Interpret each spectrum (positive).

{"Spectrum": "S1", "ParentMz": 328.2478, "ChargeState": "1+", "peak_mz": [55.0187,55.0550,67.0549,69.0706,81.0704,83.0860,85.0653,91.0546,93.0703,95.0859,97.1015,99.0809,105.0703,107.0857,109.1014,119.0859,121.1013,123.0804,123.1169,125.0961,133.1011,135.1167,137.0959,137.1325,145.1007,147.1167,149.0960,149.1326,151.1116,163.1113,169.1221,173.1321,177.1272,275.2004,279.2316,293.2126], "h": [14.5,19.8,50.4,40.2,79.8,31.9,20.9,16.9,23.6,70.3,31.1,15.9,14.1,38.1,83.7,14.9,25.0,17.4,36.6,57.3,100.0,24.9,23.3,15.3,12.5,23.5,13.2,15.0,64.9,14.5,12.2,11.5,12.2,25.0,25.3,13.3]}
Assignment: C18H34NO4+; most likely C18H30O4 as [M+NH4]+. No structure assigned. RT = 367 s.
Annotated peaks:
  293.2126: C18H29O3+
  275.2004: C18H27O2+
  177.1272: C12H17O+
  173.1321: C13H17+
  169.1221: C10H17O2+
  163.1113: C11H15O+
  151.1116: C10H15O+
  149.1326: C11H17+
  149.0960: C10H13O+
  147.1167: C11H15+
  145.1007: C11H13+
  137.1325: C10H17+
  137.0959: C9H13O+
  135.1167: C10H15+
  133.1011: C10H13+
  125.0961: C8H13O+
  123.1169: C9H15+
  123.0804: C8H11O+
  121.1013: C9H13+
  119.0859: C9H11+
  109.1014: C8H13+
  107.0857: C8H11+
  105.0703: C8H9+
  99.0809: C6H11O+
  97.1015: C7H13+
  95.0859: C7H11+
  93.0703: C7H9+
  91.0546: C7H7+
  85.0653: C5H9O+
  83.0860: C6H11+
  81.0704: C6H9+
  69.0706: C5H9+
  67.0549: C5H7+
  55.0550: C4H7+
  55.0187: C3H3O+

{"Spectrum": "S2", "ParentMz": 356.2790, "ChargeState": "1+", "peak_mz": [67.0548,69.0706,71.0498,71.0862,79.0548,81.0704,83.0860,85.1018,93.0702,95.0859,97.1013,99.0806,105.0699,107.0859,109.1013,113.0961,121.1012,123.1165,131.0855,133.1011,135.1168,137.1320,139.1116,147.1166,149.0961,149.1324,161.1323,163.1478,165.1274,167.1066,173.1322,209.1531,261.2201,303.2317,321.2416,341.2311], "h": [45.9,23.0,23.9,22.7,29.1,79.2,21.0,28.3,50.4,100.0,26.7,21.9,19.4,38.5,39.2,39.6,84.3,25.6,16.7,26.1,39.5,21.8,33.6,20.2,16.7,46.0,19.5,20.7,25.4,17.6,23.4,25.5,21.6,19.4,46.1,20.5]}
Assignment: C20H38NO4+; most likely C20H34O4 as [M+NH4]+. No structure assigned. RT = 369 s.
Annotated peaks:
  303.2317: C20H31O2+
  209.1531: C13H21O2+
  173.1322: C13H17+
  167.1066: C10H15O2+
  165.1274: C11H17O+
  163.1478: C12H19+
  161.1323: C12H17+
  149.1324: C11H17+
  149.0961: C10H13O+
  147.1166: C11H15+
  139.1116: C9H15O+
  137.1320: C10H17+
  135.1168: C10H15+
  133.1011: C10H13+
  131.0855: C10H11+
  123.1165: C9H15+
  121.1012: C9H13+
  113.0961: C7H13O+
  109.1013: C8H13+
  107.0859: C8H11+
  105.0699: C8H9+
  99.0806: C6H11O+
  97.1013: C7H13+
  95.0859: C7H11+
  93.0702: C7H9+
  85.1018: C6H13+
  83.0860: C6H11+
  81.0704: C6H9+
  79.0548: C6H7+
  71.0862: C5H11+
  71.0498: C4H7O+
  69.0706: C5H9+
  67.0548: C5H7+

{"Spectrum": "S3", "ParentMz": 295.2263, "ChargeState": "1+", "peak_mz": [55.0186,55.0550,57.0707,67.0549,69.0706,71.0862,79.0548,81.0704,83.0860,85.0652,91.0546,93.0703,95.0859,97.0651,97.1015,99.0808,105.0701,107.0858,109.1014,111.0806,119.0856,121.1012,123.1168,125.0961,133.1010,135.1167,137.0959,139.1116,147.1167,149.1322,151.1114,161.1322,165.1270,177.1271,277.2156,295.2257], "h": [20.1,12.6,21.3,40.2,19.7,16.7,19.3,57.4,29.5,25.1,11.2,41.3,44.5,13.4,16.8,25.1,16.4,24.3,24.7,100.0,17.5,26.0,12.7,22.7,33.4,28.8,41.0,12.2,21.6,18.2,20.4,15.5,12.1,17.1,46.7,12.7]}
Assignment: Ion formula C18H31O3+; adduct and structure open. RT = 369 s.
Annotated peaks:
  295.2257: C18H31O3+ (precursor)
  177.1271: C12H17O+
  165.1270: C11H17O+
  161.1322: C12H17+
  151.1114: C10H15O+
  149.1322: C11H17+
  147.1167: C11H15+
  139.1116: C9H15O+
  137.0959: C9H13O+
  135.1167: C10H15+
  133.1010: C10H13+
  125.0961: C8H13O+
  123.1168: C9H15+
  121.1012: C9H13+
  119.0856: C9H11+
  111.0806: C7H11O+
  109.1014: C8H13+
  107.0858: C8H11+
  105.0701: C8H9+
  99.0808: C6H11O+
  97.1015: C7H13+
  97.0651: C6H9O+
  95.0859: C7H11+
  93.0703: C7H9+
  91.0546: C7H7+
  85.0652: C5H9O+
  83.0860: C6H11+
  81.0704: C6H9+
  79.0548: C6H7+
  71.0862: C5H11+
  69.0706: C5H9+
  67.0549: C5H7+
  57.0707: C4H9+
  55.0550: C4H7+
  55.0186: C3H3O+

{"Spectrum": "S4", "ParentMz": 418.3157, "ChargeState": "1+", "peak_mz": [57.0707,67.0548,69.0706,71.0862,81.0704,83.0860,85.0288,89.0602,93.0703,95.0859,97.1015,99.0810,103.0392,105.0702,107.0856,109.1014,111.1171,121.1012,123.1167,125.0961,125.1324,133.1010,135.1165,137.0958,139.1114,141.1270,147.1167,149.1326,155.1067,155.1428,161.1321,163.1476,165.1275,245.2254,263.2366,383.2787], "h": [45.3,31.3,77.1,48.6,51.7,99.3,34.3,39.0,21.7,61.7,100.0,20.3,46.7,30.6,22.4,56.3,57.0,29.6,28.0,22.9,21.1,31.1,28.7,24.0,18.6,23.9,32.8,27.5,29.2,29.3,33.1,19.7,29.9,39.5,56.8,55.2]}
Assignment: C22H44NO6+; most likely C22H40O6 as [M+NH4]+. No structure assigned. RT = 371 s.
Annotated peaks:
  165.1275: C11H17O+
  163.1476: C12H19+
  161.1321: C12H17+
  155.1428: C10H19O+
  155.1067: C9H15O2+
  149.1326: C11H17+
  147.1167: C11H15+
  141.1270: C9H17O+
  139.1114: C9H15O+
  137.0958: C9H13O+
  135.1165: C10H15+
  133.1010: C10H13+
  125.1324: C9H17+
  125.0961: C8H13O+
  123.1167: C9H15+
  121.1012: C9H13+
  111.1171: C8H15+
  109.1014: C8H13+
  107.0856: C8H11+
  105.0702: C8H9+
  103.0392: C4H7O3+
  99.0810: C6H11O+
  97.1015: C7H13+
  95.0859: C7H11+
  93.0703: C7H9+
  85.0288: C4H5O2+
  83.0860: C6H11+
  81.0704: C6H9+
  71.0862: C5H11+
  69.0706: C5H9+
  67.0548: C5H7+
  57.0707: C4H9+

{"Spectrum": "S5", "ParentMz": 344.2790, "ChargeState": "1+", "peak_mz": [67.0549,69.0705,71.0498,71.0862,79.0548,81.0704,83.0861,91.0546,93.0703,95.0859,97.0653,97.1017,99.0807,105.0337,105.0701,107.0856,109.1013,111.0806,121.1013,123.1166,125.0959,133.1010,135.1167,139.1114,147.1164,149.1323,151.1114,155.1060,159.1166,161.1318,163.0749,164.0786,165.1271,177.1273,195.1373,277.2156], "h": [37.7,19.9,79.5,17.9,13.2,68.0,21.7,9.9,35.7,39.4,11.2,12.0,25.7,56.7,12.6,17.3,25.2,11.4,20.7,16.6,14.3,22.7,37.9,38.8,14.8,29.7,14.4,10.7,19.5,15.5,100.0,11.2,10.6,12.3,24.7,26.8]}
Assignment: C19H38NO4+; most likely C19H34O4 as [M+NH4]+. No structure assigned. RT = 374 s.
Annotated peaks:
  177.1273: C12H17O+
  165.1271: C11H17O+
  163.0749: C10H11O2+
  159.1166: C12H15+
  155.1060: C9H15O2+
  151.1114: C10H15O+
  149.1323: C11H17+
  147.1164: C11H15+
  139.1114: C9H15O+
  135.1167: C10H15+
  133.1010: C10H13+
  125.0959: C8H13O+
  123.1166: C9H15+
  121.1013: C9H13+
  111.0806: C7H11O+
  109.1013: C8H13+
  107.0856: C8H11+
  105.0701: C8H9+
  105.0337: C7H5O+
  99.0807: C6H11O+
  97.1017: C7H13+
  97.0653: C6H9O+
  95.0859: C7H11+
  93.0703: C7H9+
  91.0546: C7H7+
  83.0861: C6H11+
  81.0704: C6H9+
  79.0548: C6H7+
  71.0862: C5H11+
  71.0498: C4H7O+
  69.0705: C5H9+
  67.0549: C5H7+

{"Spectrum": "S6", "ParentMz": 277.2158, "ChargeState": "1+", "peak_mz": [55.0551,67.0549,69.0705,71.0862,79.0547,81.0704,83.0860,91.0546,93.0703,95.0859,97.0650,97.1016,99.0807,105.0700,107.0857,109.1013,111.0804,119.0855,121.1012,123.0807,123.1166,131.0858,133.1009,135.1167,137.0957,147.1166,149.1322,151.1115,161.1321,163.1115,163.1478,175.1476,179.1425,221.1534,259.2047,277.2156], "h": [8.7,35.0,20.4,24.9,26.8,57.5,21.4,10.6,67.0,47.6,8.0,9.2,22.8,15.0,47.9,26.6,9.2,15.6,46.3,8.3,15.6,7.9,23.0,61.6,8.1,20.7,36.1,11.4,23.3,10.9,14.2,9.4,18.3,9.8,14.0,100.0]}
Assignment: Ion formula C18H29O2+; adduct and structure open. RT = 378 s.
Annotated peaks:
  277.2156: C18H29O2+ (precursor)
  221.1534: C14H21O2+
  179.1425: C12H19O+
  175.1476: C13H19+
  163.1478: C12H19+
  163.1115: C11H15O+
  161.1321: C12H17+
  151.1115: C10H15O+
  149.1322: C11H17+
  147.1166: C11H15+
  137.0957: C9H13O+
  135.1167: C10H15+
  133.1009: C10H13+
  131.0858: C10H11+
  123.1166: C9H15+
  123.0807: C8H11O+
  121.1012: C9H13+
  119.0855: C9H11+
  111.0804: C7H11O+
  109.1013: C8H13+
  107.0857: C8H11+
  105.0700: C8H9+
  99.0807: C6H11O+
  97.1016: C7H13+
  97.0650: C6H9O+
  95.0859: C7H11+
  93.0703: C7H9+
  91.0546: C7H7+
  83.0860: C6H11+
  81.0704: C6H9+
  79.0547: C6H7+
  71.0862: C5H11+
  69.0705: C5H9+
  67.0549: C5H7+
  55.0551: C4H7+

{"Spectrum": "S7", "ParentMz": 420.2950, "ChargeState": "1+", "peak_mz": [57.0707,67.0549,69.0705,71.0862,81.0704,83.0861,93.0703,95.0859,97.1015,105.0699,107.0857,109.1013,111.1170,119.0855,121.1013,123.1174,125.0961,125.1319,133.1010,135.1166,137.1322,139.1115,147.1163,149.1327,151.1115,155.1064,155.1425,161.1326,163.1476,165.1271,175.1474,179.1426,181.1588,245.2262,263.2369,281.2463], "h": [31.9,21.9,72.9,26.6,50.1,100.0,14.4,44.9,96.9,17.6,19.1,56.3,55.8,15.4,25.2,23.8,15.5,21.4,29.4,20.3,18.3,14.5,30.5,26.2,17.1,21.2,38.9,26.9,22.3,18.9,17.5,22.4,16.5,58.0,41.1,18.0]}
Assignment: C21H42NO7+; most likely C21H38O7 as [M+NH4]+. No structure assigned. RT = 380 s.
Annotated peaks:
  263.2369: C18H31O+
  245.2262: C18H29+
  181.1588: C12H21O+
  179.1426: C12H19O+
  165.1271: C11H17O+
  163.1476: C12H19+
  161.1326: C12H17+
  155.1425: C10H19O+
  155.1064: C9H15O2+
  151.1115: C10H15O+
  149.1327: C11H17+
  147.1163: C11H15+
  139.1115: C9H15O+
  137.1322: C10H17+
  135.1166: C10H15+
  133.1010: C10H13+
  125.1319: C9H17+
  125.0961: C8H13O+
  123.1174: C9H15+
  121.1013: C9H13+
  119.0855: C9H11+
  111.1170: C8H15+
  109.1013: C8H13+
  107.0857: C8H11+
  105.0699: C8H9+
  97.1015: C7H13+
  95.0859: C7H11+
  93.0703: C7H9+
  83.0861: C6H11+
  81.0704: C6H9+
  71.0862: C5H11+
  69.0705: C5H9+
  67.0549: C5H7+
  57.0707: C4H9+

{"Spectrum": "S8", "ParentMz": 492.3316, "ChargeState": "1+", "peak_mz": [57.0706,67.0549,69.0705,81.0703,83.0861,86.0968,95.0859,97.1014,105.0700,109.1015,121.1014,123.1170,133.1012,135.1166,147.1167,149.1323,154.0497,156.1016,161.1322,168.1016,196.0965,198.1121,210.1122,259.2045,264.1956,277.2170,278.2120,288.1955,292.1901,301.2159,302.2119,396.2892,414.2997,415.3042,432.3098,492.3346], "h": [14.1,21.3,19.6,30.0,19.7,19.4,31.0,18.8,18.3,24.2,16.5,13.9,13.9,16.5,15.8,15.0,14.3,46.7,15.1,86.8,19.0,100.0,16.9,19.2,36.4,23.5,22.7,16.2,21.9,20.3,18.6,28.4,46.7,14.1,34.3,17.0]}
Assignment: Ion formula C28H46NO6+; adduct and structure open. RT = 383 s.
Annotated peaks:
  492.3346: C28H46NO6+ (precursor)
  302.2119: C19H28NO2+
  301.2159: C20H29O2+
  288.1955: C18H26NO2+
  278.2120: C17H28NO2+
  277.2170: C18H29O2+
  264.1956: C16H26NO2+
  210.1122: C11H16NO3+
  198.1121: C10H16NO3+
  196.0965: C10H14NO3+
  168.1016: C9H14NO2+
  161.1322: C12H17+
  156.1016: C8H14NO2+
  154.0497: C7H8NO3+
  149.1323: C11H17+
  147.1167: C11H15+
  135.1166: C10H15+
  133.1012: C10H13+
  123.1170: C9H15+
  121.1014: C9H13+
  109.1015: C8H13+
  105.0700: C8H9+
  97.1014: C7H13+
  95.0859: C7H11+
  86.0968: C5H12N+
  83.0861: C6H11+
  81.0703: C6H9+
  69.0705: C5H9+
  67.0549: C5H7+
  57.0706: C4H9+

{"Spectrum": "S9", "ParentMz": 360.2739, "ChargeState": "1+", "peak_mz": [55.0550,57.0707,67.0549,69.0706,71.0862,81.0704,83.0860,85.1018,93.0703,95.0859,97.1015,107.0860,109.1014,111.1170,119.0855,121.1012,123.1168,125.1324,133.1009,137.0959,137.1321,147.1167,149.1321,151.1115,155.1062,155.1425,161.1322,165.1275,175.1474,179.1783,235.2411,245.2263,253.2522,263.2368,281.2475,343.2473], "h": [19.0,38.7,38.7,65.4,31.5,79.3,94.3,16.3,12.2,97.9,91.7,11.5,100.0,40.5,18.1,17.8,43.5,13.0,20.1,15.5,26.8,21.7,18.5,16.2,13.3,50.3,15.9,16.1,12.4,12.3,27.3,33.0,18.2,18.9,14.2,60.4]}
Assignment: C19H38NO5+; most likely C19H34O5 as [M+NH4]+. No structure assigned. RT = 396 s.
Annotated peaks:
  281.2475: C18H33O2+
  263.2368: C18H31O+
  253.2522: C17H33O+
  245.2263: C18H29+
  165.1275: C11H17O+
  161.1322: C12H17+
  155.1425: C10H19O+
  155.1062: C9H15O2+
  151.1115: C10H15O+
  149.1321: C11H17+
  147.1167: C11H15+
  137.1321: C10H17+
  137.0959: C9H13O+
  133.1009: C10H13+
  125.1324: C9H17+
  123.1168: C9H15+
  121.1012: C9H13+
  119.0855: C9H11+
  111.1170: C8H15+
  109.1014: C8H13+
  107.0860: C8H11+
  97.1015: C7H13+
  95.0859: C7H11+
  93.0703: C7H9+
  85.1018: C6H13+
  83.0860: C6H11+
  81.0704: C6H9+
  71.0862: C5H11+
  69.0706: C5H9+
  67.0549: C5H7+
  57.0707: C4H9+
  55.0550: C4H7+

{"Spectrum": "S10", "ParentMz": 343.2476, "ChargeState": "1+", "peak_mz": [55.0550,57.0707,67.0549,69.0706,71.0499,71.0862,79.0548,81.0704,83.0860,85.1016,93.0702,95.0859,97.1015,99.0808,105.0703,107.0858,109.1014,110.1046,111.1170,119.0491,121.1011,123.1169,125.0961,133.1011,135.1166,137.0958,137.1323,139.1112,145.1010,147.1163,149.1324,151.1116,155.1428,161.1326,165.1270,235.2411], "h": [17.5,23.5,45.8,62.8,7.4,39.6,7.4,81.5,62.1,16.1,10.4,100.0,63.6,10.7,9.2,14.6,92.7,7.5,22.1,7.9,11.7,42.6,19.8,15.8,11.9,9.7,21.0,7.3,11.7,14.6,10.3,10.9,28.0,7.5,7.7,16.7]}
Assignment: Ion formula C19H35O5+; adduct and structure open. RT = 398 s.
Annotated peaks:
  165.1270: C11H17O+
  161.1326: C12H17+
  155.1428: C10H19O+
  151.1116: C10H15O+
  149.1324: C11H17+
  147.1163: C11H15+
  145.1010: C11H13+
  139.1112: C9H15O+
  137.1323: C10H17+
  137.0958: C9H13O+
  135.1166: C10H15+
  133.1011: C10H13+
  125.0961: C8H13O+
  123.1169: C9H15+
  121.1011: C9H13+
  119.0491: C8H7O+
  111.1170: C8H15+
  109.1014: C8H13+
  107.0858: C8H11+
  105.0703: C8H9+
  99.0808: C6H11O+
  97.1015: C7H13+
  95.0859: C7H11+
  93.0702: C7H9+
  85.1016: C6H13+
  83.0860: C6H11+
  81.0704: C6H9+
  79.0548: C6H7+
  71.0862: C5H11+
  71.0499: C4H7O+
  69.0706: C5H9+
  67.0549: C5H7+
  57.0707: C4H9+
  55.0550: C4H7+

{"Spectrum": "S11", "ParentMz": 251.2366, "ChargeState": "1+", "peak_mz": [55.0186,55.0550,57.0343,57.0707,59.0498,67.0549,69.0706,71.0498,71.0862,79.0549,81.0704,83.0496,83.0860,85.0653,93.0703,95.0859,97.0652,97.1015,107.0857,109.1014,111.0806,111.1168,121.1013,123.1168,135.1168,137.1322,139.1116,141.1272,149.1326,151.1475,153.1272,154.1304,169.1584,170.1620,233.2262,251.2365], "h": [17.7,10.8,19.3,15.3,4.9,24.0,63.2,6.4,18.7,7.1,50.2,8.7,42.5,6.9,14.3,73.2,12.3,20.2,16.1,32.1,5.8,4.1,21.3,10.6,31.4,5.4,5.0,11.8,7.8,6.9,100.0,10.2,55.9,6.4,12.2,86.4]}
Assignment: Ion formula C17H31O+; adduct and structure open. Likely class: Organooxygen compounds. RT = 405 s.
Annotated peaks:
  251.2365: C17H31O+ (precursor)
  233.2262: C17H29+
  169.1584: C11H21O+
  153.1272: C10H17O+
  151.1475: C11H19+
  149.1326: C11H17+
  141.1272: C9H17O+
  139.1116: C9H15O+
  137.1322: C10H17+
  135.1168: C10H15+
  123.1168: C9H15+
  121.1013: C9H13+
  111.1168: C8H15+
  111.0806: C7H11O+
  109.1014: C8H13+
  107.0857: C8H11+
  97.1015: C7H13+
  97.0652: C6H9O+
  95.0859: C7H11+
  93.0703: C7H9+
  85.0653: C5H9O+
  83.0860: C6H11+
  83.0496: C5H7O+
  81.0704: C6H9+
  79.0549: C6H7+
  71.0862: C5H11+
  71.0498: C4H7O+
  69.0706: C5H9+
  67.0549: C5H7+
  59.0498: C3H7O+
  57.0707: C4H9+
  57.0343: C3H5O+
  55.0550: C4H7+
  55.0186: C3H3O+

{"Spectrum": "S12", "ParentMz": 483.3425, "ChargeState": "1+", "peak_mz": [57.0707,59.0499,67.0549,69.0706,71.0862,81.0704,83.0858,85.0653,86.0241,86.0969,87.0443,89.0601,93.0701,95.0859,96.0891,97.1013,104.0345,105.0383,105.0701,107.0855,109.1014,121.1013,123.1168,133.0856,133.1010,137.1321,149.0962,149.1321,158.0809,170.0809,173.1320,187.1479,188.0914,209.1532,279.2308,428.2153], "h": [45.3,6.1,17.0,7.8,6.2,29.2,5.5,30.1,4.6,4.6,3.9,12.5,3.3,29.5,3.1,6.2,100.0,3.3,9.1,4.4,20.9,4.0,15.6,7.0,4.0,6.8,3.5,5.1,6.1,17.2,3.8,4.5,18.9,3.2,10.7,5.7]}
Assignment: C26H47N2O6+; most likely C26H43NO6 as [M+NH4]+. No structure assigned. RT = 409 s.
Annotated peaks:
  188.0914: C8H14NO4+
  187.1479: C14H19+
  170.0809: C8H12NO3+
  158.0809: C7H12NO3+
  149.1321: C11H17+
  137.1321: C10H17+
  123.1168: C9H15+
  109.1014: C8H13+
  107.0855: C8H11+
  105.0701: C8H9+
  104.0345: C3H6NO3+
  97.1013: C7H13+
  95.0859: C7H11+
  86.0969: C5H12N+
  86.0241: C3H4NO2+
  85.0653: C5H9O+
  83.0858: C6H11+
  81.0704: C6H9+
  71.0862: C5H11+
  69.0706: C5H9+
  67.0549: C5H7+
  59.0499: C3H7O+
  57.0707: C4H9+

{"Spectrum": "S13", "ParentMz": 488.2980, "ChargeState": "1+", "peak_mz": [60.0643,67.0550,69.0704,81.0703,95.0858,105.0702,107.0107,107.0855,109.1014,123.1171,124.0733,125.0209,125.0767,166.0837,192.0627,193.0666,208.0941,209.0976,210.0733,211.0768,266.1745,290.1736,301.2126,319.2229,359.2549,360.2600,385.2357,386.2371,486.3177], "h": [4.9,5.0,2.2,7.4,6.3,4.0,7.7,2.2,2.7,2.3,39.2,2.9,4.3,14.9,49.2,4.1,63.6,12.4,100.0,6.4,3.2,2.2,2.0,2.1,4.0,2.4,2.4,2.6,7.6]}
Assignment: C26H43NNaO6+; most likely C26H43NO6 as [M+Na]+. No structure assigned. This ion alone may not settle the call. RT = 413 s.
Annotated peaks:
  210.0733: C8H13NNaO4+
  208.0941: C9H15NNaO3+
  192.0627: C8H11NNaO3+
  166.0837: C7H13NNaO2+
  124.0733: C5H11NNaO+
  107.0107: C4H4NaO2+
  105.0702: C8H9+
  95.0858: C7H11+
  81.0703: C6H9+
  67.0550: C5H7+

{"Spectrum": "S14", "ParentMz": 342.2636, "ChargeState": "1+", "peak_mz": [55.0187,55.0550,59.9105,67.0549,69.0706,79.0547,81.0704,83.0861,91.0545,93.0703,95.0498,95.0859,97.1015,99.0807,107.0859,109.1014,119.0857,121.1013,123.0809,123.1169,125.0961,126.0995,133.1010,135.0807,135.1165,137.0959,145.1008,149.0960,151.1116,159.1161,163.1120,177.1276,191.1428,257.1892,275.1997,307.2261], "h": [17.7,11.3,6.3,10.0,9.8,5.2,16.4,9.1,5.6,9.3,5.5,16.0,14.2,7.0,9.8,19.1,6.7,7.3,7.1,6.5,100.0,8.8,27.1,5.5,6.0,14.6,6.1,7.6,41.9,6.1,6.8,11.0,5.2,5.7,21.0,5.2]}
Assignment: C19H36NO4+; most likely C19H32O4 as [M+NH4]+. No structure assigned. RT = 413 s.
Annotated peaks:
  177.1276: C12H17O+
  163.1120: C11H15O+
  151.1116: C10H15O+
  149.0960: C10H13O+
  145.1008: C11H13+
  137.0959: C9H13O+
  135.1165: C10H15+
  135.0807: C9H11O+
  133.1010: C10H13+
  125.0961: C8H13O+
  123.1169: C9H15+
  123.0809: C8H11O+
  121.1013: C9H13+
  119.0857: C9H11+
  109.1014: C8H13+
  107.0859: C8H11+
  99.0807: C6H11O+
  97.1015: C7H13+
  95.0859: C7H11+
  95.0498: C6H7O+
  93.0703: C7H9+
  91.0545: C7H7+
  83.0861: C6H11+
  81.0704: C6H9+
  79.0547: C6H7+
  69.0706: C5H9+
  67.0549: C5H7+
  55.0550: C4H7+
  55.0187: C3H3O+

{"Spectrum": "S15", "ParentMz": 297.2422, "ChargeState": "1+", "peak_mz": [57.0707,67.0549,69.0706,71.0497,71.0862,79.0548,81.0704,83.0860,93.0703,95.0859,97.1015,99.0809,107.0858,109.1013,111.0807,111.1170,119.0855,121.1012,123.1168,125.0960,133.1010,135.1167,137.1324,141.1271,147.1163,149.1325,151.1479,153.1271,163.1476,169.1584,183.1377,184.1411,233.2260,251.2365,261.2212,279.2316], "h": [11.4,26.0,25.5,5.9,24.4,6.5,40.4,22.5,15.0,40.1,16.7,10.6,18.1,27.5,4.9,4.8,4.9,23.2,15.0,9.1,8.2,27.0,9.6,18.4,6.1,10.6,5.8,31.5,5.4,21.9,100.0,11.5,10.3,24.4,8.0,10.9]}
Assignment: Ion formula C18H33O3+; adduct and structure open. RT = 420 s.
Annotated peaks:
  279.2316: C18H31O2+
  261.2212: C18H29O+
  251.2365: C17H31O+
  233.2260: C17H29+
  183.1377: C11H19O2+
  169.1584: C11H21O+
  163.1476: C12H19+
  153.1271: C10H17O+
  151.1479: C11H19+
  149.1325: C11H17+
  147.1163: C11H15+
  141.1271: C9H17O+
  137.1324: C10H17+
  135.1167: C10H15+
  133.1010: C10H13+
  125.0960: C8H13O+
  123.1168: C9H15+
  121.1012: C9H13+
  119.0855: C9H11+
  111.1170: C8H15+
  111.0807: C7H11O+
  109.1013: C8H13+
  107.0858: C8H11+
  99.0809: C6H11O+
  97.1015: C7H13+
  95.0859: C7H11+
  93.0703: C7H9+
  83.0860: C6H11+
  81.0704: C6H9+
  79.0548: C6H7+
  71.0862: C5H11+
  71.0497: C4H7O+
  69.0706: C5H9+
  67.0549: C5H7+
  57.0707: C4H9+

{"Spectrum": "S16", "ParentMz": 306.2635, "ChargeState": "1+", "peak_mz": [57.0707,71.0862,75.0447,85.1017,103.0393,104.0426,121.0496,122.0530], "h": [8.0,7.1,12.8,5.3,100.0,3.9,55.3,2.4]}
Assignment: C16H36NO4+; most likely C16H32O4 as [M+NH4]+. No structure assigned. RT = 426 s.
Annotated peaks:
  121.0496: C4H9O4+
  103.0393: C4H7O3+
  85.1017: C6H13+
  75.0447: C3H7O2+
  71.0862: C5H11+
  57.0707: C4H9+

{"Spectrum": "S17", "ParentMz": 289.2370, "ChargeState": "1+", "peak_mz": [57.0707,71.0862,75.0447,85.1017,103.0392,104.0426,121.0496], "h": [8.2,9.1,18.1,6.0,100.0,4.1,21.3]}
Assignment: C16H33O4+; most likely C16H32O4 as [M+H]+. No structure assigned. RT = 431 s.
Candidates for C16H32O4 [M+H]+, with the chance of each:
  dodecyl 2-(2-hydroxyethoxy)acetate, CCCCCCCCCCCCOC(=O)COCCO: 13%
  not listed: 87%
Annotated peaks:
  121.0496: C4H9O4+
  103.0392: C4H7O3+
  85.1017: C6H13+
  75.0447: C3H7O2+
  71.0862: C5H11+
  57.0707: C4H9+

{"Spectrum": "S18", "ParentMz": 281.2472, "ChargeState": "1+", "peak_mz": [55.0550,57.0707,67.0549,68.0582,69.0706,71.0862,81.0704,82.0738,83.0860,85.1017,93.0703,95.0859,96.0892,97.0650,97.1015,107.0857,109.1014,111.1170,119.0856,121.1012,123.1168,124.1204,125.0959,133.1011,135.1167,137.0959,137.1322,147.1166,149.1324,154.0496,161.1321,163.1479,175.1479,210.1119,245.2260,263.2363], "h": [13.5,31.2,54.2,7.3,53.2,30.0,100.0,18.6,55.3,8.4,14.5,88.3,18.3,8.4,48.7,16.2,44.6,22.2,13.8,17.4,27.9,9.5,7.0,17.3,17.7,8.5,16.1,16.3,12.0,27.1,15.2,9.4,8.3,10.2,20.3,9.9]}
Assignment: Ion formula C18H33O2+; adduct and structure open. RT = 433 s.
Annotated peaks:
  245.2260: C18H29+
  163.1479: C12H19+
  149.1324: C11H17+
  147.1166: C11H15+
  137.1322: C10H17+
  137.0959: C9H13O+
  135.1167: C10H15+
  133.1011: C10H13+
  125.0959: C8H13O+
  123.1168: C9H15+
  121.1012: C9H13+
  119.0856: C9H11+
  111.1170: C8H15+
  109.1014: C8H13+
  107.0857: C8H11+
  97.1015: C7H13+
  97.0650: C6H9O+
  95.0859: C7H11+
  93.0703: C7H9+
  85.1017: C6H13+
  83.0860: C6H11+
  81.0704: C6H9+
  71.0862: C5H11+
  69.0706: C5H9+
  67.0549: C5H7+
  57.0707: C4H9+
  55.0550: C4H7+

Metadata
The study covers: Alternaria sp. CIGOM4, Penicillium echinulatum CONTIG4, Biatriospora sp. CIGOM2, Penicillium sp. CIGOM10
Mass spectrometer: Q Exactive Plus
Material: fungal solid rice culture extract
Extract: methanol-chloroform 1:1, defatted with hexane
Data set: SELECTED DEEP SEA SEDIMENT FUNGI CIGOM 20211012
Repository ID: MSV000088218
